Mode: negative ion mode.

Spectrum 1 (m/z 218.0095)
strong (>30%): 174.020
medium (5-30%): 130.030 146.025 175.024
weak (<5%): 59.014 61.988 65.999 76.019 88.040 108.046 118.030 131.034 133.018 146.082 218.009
C10H4NO5-; most likely C10H5NO5 as [M-H]-. No structure assigned. Collision energy 27.5.
Assigned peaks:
  218.009 precursor
  118.030 C7H4NO- loss of C3O4

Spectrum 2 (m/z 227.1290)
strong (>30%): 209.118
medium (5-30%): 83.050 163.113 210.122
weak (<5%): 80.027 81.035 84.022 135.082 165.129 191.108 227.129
Ion formula C12H19O4-; adduct and structure open. Collision energy 27.5.
Assigned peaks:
  227.129 precursor
  209.118 C12H17O3- loss of H2O
  165.129 C11H17O- loss of CH2O3
  163.113 C11H15O- loss of CH2O2 + H2O
  83.050 C5H7O-

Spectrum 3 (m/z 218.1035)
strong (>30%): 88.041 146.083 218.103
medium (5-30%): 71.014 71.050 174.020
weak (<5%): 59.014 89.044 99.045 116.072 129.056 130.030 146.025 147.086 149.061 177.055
Putatively pantothenic acid (C9H17NO5, [M-H]-): CC(C)(CO)C(O)C(=O)NCCC(=O)O. (Organooxygen compounds). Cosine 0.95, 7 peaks. Collision energy 27.5.
Assigned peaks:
  218.103 precursor
  146.083 C6H12NO3- (*NC(=O)C(O)C(C)(C)CO)
  129.056 C6H9O3- (*C(=O)C(O)C(C)(C)CO)
  116.072 C5H10NO2-
  99.045 C5H7O2-
  88.041 C3H6NO2-
  71.050 C4H7O- (*C(C)(C)CO)
  71.014 C3H3O2-
  59.014 C2H3O2- acetate or sugar cross-ring ion

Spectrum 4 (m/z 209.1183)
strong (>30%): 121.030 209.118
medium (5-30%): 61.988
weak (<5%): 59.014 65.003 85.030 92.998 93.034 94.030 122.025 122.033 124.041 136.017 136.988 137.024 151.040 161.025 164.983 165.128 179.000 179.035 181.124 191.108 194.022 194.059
Ion formula C12H17O3-; adduct and structure open. Collision energy 27.5.
Assigned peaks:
  209.118 precursor
  121.030 C7H5O2- loss of C5H12O
  59.014 C2H3O2-

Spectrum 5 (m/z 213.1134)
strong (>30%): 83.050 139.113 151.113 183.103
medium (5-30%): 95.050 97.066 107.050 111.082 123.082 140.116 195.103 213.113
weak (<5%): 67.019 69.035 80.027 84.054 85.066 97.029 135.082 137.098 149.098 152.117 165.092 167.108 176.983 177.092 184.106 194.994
Ion formula C11H17O4-; adduct and structure open. Collision energy 27.5.
Assigned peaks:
  213.113 precursor
  195.103 C11H15O3- loss of H2O
  183.103 C10H15O3- loss of CH2O
  167.108 C10H15O2- loss of CH2O2
  151.113 C10H15O- loss of CH2O3
  139.113 C9H15O- loss of C2H2O3
  123.082 C8H11O- loss of C3H6O3
  111.082 C7H11O-
  107.050 C7H7O-
  97.066 C6H9O-
  95.050 C6H7O-
  83.050 C5H7O-

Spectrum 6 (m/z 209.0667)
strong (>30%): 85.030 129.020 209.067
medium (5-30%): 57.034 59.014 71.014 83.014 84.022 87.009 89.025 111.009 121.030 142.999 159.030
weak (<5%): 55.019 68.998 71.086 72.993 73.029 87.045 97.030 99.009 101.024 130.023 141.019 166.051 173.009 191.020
C7H13O7-; most likely C7H14O7 as [M-H]-. No structure assigned. Collision energy 27.5.
Candidates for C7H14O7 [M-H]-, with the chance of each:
  2,4,5,6-tetrahydroxy-3-methoxyhexanoic acid, COC(C(O)C(=O)O)C(O)C(O)CO (in silico) (0.12)
  COC(CO)C(O)C(O)C(O)C(=O)O (in silico) (0.03)
  something else (0.85)
Assigned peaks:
  209.067 precursor
  159.030 C6H7O5- loss of CH6O2
  142.999 C5H3O5- loss of C2H10O2
  141.019 C6H5O4- loss of CH8O3
  129.020 C5H5O4- loss of C2H8O3
  111.009 C5H3O3- loss of C2H10O4
  101.024 C4H5O3-
  99.009 C4H3O3-
  97.030 C5H5O2-
  89.025 C3H5O3-
  87.009 C3H3O3-
  85.030 C4H5O2-
  83.014 C4H3O2-
  73.029 C3H5O2-
  71.014 C3H3O2-
  59.014 C2H3O2-
  57.034 C3H5O-
  55.019 C3H3O-

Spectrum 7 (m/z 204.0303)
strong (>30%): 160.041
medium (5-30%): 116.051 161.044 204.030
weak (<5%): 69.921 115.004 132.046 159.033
C10H6NO4-; most likely C10H7NO4 as [M-H]-. No structure assigned. Class: Quinolines and derivatives. Collision energy 27.5.
Assigned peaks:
  204.030 precursor
  160.041 C9H6NO2- loss of CO2
  116.051 C8H6N- loss of C2O4

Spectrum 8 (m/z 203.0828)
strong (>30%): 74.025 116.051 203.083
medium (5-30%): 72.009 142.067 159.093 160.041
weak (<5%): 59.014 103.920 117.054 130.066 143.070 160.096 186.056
C11H12N2O2, seen as [M-H]-. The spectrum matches Tryptophan, NC(Cc1c[nH]c2ccccc12)C(=O)O (MSI level 2). (Organoheterocyclic compounds / Indoles and derivatives). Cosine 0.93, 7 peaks. Collision energy 27.5.
Assigned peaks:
  203.083 precursor
  186.056 C11H8NO2- loss of NH3
  159.093 C10H11N2- loss of CO2
  142.067 C10H8N- loss of CH3NO2
  130.066 C9H8N- (*Cc1c[nH]c2ccccc12)
  116.051 C8H6N- (*c1c[nH]c2ccccc12)
  74.025 C2H4NO2- glycinate
  72.009 C2H2NO2-

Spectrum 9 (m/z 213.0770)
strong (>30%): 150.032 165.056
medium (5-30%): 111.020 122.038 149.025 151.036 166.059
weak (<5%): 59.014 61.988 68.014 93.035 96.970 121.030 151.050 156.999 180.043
Ion formula C10H13O5-; adduct and structure open. Class: Phenols. Collision energy 27.5.
Assigned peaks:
  165.056 C9H9O3- loss of CH4O2
  150.032 C8H6O3-•
  149.025 C8H5O3- loss of C2H8O2
  122.038 C7H6O2-•
  121.030 C7H5O2- loss of C3H8O3

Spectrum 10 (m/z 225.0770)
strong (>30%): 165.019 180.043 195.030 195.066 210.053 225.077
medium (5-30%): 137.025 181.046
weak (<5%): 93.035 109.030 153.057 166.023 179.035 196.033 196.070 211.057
C11H13O5-; most likely C11H14O5 as [M-H]-. No structure assigned. Class: Organooxygen compounds. Collision energy 27.5.
Candidates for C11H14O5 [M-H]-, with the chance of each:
  COc1cc(C(=O)CCO)cc(OC)c1O (0.16)
  COc1cc(C(=O)CCO)cc(CO)c1O (0.03)
  3-hydroxy-1-(2-hydroxy-4,5-dimethoxyphenyl)propan-1-one, COc1cc(O)c(C(=O)CCO)cc1OC (0.03)
  something else (0.78)
Assigned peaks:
  225.077 precursor
  210.053 C10H10O5-•
  195.066 C10H11O4- loss of CH2O
  195.030 C9H7O5- loss of C2H6
  180.043 C9H8O4-•
  165.019 C8H5O4- loss of C3H8O
  137.025 C7H5O3- loss of C4H8O2

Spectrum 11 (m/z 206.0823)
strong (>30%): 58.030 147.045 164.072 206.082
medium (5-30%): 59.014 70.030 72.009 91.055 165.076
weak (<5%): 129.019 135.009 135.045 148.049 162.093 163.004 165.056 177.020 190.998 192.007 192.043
C11H13NO3, seen as [M-H]-. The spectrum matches N-acetylphenylalanine, CC(=O)NC(Cc1ccccc1)C(=O)O (MSI level 2). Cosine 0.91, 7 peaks. Collision energy 27.5.
Assigned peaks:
  206.082 precursor
  164.072 C9H10NO2- loss of C2H2O
  162.093 C10H12NO- loss of CO2
  147.045 C9H7O2- (*C(Cc1ccccc1)C(=O)O)
  91.055 C7H7- (*Cc1ccccc1)
  72.009 C2H2NO2-
  70.030 C3H4NO-
  58.030 C2H4NO-

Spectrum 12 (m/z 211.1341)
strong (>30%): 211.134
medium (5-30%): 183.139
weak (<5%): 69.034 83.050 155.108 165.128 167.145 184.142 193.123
Ion formula C12H19O3-; adduct and structure open. Class: Fatty Acyls. Collision energy 27.5.
Assigned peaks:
  211.134 precursor
  193.123 C12H17O2- loss of H2O
  183.139 C11H19O2- loss of CO
  167.145 C11H19O- loss of CO2
  83.050 C5H7O-
  69.034 C4H5O-

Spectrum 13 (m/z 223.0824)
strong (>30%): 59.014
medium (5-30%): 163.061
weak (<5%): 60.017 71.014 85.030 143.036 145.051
Ion formula C8H15O7-; adduct and structure open. Collision energy 27.5.
Candidates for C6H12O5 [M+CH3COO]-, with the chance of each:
  Rhamnose, CC1OC(O)C(O)C(O)C1O (0.22)
  1,5-anhydro-glucitol, OCC1OCC(O)C(O)C1O (0.05)
  Desoxy-inosit, OC1CC(O)C(O)C(O)C1O (0.04)
  Rhamnofuranose, CC(O)C1OC(O)C(O)C1O (0.04)
  something else (0.65)
Assigned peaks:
  163.061 C6H11O5- loss of C2H4O2
  59.014 C2H3O2-

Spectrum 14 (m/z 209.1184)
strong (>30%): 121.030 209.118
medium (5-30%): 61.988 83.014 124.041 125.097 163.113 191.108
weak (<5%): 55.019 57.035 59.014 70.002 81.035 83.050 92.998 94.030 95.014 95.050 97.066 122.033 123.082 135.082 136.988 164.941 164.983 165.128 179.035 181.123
Ion formula C12H17O3-; adduct and structure open. Collision energy 27.5.
Assigned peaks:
  209.118 precursor
  191.108 C12H15O2- loss of H2O
  181.123 C11H17O2- loss of CO
  165.128 C11H17O- loss of CO2
  163.113 C11H15O- loss of CH2O2
  135.082 C9H11O- loss of C3H6O2
  125.097 C8H13O- loss of C4H4O2
  123.082 C8H11O- loss of C4H6O2
  121.030 C7H5O2- loss of C5H12O
  97.066 C6H9O-
  83.050 C5H7O-
  83.014 C4H3O2-
  81.035 C5H5O-
  59.014 C2H3O2-
  57.035 C3H5O-
  55.019 C3H3O-

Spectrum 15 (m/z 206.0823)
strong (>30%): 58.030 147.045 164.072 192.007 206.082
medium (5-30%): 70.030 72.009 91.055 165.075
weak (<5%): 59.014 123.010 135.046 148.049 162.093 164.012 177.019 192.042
Putatively N-acetylphenylalanine (C11H13NO3, [M-H]-): CC(=O)NC(Cc1ccccc1)C(=O)O. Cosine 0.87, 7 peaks. Collision energy 27.5.
Assigned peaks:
  206.082 precursor
  164.072 C9H10NO2- loss of C2H2O
  162.093 C10H12NO- loss of CO2
  147.045 C9H7O2- (*C(Cc1ccccc1)C(=O)O)
  91.055 C7H7- (*Cc1ccccc1)
  72.009 C2H2NO2-
  70.030 C3H4NO-
  58.030 C2H4NO-

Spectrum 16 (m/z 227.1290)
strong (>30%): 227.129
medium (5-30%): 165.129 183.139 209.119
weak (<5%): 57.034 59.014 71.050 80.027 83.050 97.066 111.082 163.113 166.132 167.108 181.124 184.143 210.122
Ion formula C12H19O4-; adduct and structure open. Collision energy 27.5.
Assigned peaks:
  227.129 precursor
  209.119 C12H17O3- loss of H2O
  183.139 C11H19O2- loss of CO2
  165.129 C11H17O- loss of CH2O3
  163.113 C11H15O- loss of CH2O2 + H2O
  111.082 C7H11O-
  97.066 C6H9O-
  83.050 C5H7O-
  57.034 C3H5O-

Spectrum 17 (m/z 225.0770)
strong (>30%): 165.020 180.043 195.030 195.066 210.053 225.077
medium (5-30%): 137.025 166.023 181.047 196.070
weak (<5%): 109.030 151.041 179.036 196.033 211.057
C11H13O5-; most likely C11H14O5 as [M-H]-. No structure assigned. Class: Organooxygen compounds. Collision energy 27.5.
Candidates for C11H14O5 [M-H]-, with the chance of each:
  COc1cc(C(=O)CCO)cc(OC)c1O (0.16)
  COc1cc(C(=O)CCO)cc(CO)c1O (0.03)
  3-hydroxy-1-(2-hydroxy-4,5-dimethoxyphenyl)propan-1-one, COc1cc(O)c(C(=O)CCO)cc1OC (0.03)
  something else (0.78)
Assigned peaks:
  225.077 precursor
  210.053 C10H10O5-•
  195.066 C10H11O4- loss of CH2O
  195.030 C9H7O5- loss of C2H6
  180.043 C9H8O4-•
  165.020 C8H5O4- loss of C3H8O
  137.025 C7H5O3- loss of C4H8O2

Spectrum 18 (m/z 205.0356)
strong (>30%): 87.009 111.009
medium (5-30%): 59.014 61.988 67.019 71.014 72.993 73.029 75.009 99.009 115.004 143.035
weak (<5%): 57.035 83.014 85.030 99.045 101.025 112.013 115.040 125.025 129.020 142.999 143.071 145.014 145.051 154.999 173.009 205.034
C7H9O7-; most likely C7H10O7 as [M-H]-. No structure assigned. Collision energy 27.5.
Assigned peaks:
  205.034 precursor
  145.014 C5H5O5- loss of C2H4O2
  143.035 C6H7O4- loss of CH2O3
  115.004 C4H3O4- loss of C3H6O3
  111.009 C5H3O3- loss of C2H6O4
  99.009 C4H3O3-
  87.009 C3H3O3-
  75.009 C2H3O3-
  73.029 C3H5O2-
  72.993 C2HO3-
  71.014 C3H3O2-
  67.019 C4H3O-
  59.014 C2H3O2-

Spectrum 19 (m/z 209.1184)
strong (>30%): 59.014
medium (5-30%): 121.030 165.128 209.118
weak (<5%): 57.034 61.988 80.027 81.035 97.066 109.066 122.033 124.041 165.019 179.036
Neutral formula C12H18O3 ([M-H]-); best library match Jasmonic acid, SMILES CCC=CCC1C(=O)CCC1CC(=O)O. (Fatty Acyls). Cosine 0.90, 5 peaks. Collision energy 27.5.
Assigned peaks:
  209.118 precursor
  165.128 C11H17O- loss of CO2
  109.066 C7H9O-
  97.066 C6H9O-
  59.014 C2H3O2- acetate or sugar cross-ring ion
  57.034 C3H5O-

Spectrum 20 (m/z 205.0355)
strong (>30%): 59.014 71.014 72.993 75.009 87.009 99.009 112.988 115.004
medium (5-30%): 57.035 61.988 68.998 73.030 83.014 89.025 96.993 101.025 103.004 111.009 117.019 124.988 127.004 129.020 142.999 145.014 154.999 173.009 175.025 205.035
Ion formula C7H9O7-; adduct and structure open. Collision energy 27.5.
Assigned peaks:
  205.035 precursor
  175.025 C6H7O6- loss of CH2O
  173.009 C6H5O6- loss of CH4O
  145.014 C5H5O5- loss of C2H4O2
  142.999 C5H3O5- loss of C2H6O2
  129.020 C5H5O4- loss of C2H4O3
  127.004 C5H3O4- loss of C2H6O3
  117.019 C4H5O4- loss of C3H4O3
  115.004 C4H3O4- loss of C3H6O3
  112.988 C4HO4- loss of C3H8O3
  111.009 C5H3O3- loss of C2H6O4
  103.004 C3H3O4-
  101.025 C4H5O3-
  99.009 C4H3O3-
  96.993 C4HO3-
  89.025 C3H5O3-
  87.009 C3H3O3-
  83.014 C4H3O2-
  75.009 C2H3O3-
  73.030 C3H5O2-
  72.993 C2HO3-
  71.014 C3H3O2-
  68.998 C3HO2-
  59.014 C2H3O2-
  57.035 C3H5O-

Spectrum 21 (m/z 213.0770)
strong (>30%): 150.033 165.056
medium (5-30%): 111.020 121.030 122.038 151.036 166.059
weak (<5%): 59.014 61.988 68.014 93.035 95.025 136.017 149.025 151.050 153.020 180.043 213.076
Ion formula C10H13O5-; adduct and structure open. Collision energy 27.5.
Assigned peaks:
  213.076 precursor
  165.056 C9H9O3- loss of CH4O2
  150.033 C8H6O3-•
  149.025 C8H5O3- loss of C2H8O2
  122.038 C7H6O2-•
  121.030 C7H5O2- loss of C3H8O3

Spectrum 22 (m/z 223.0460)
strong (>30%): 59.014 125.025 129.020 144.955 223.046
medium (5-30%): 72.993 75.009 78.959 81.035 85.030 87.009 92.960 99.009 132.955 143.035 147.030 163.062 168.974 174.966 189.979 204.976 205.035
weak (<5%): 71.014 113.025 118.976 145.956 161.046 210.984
C7H11O8-; most likely C7H12O8 as [M-H]-. No structure assigned. Collision energy 27.5.
Candidates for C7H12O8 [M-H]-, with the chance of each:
  3,4,5,6,7-pentahydroxy-2-oxoheptanoic acid, O=C(O)C(=O)C(O)C(O)C(O)C(O)CO (0.09)
  2,3,5-trihydroxy-4-methoxyhexanedioic acid, COC(C(O)C(=O)O)C(O)C(O)C(=O)O (0.07)
  something else (0.84)
Assigned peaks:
  223.046 precursor
  205.035 C7H9O7- loss of H2O
  147.030 C5H7O5- loss of C2H4O3
  143.035 C6H7O4- loss of CH4O4
  129.020 C5H5O4- loss of C2H6O4
  125.025 C6H5O3- loss of CH6O5
  113.025 C5H5O3-
  99.009 C4H3O3-
  87.009 C3H3O3-
  85.030 C4H5O2-
  81.035 C5H5O-
  75.009 C2H3O3-
  72.993 C2HO3-
  71.014 C3H3O2-
  59.014 C2H3O2-

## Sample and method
Source given for the study: Quercus aliena var. acutiserrata
Acquired on: Q Exactive
Title: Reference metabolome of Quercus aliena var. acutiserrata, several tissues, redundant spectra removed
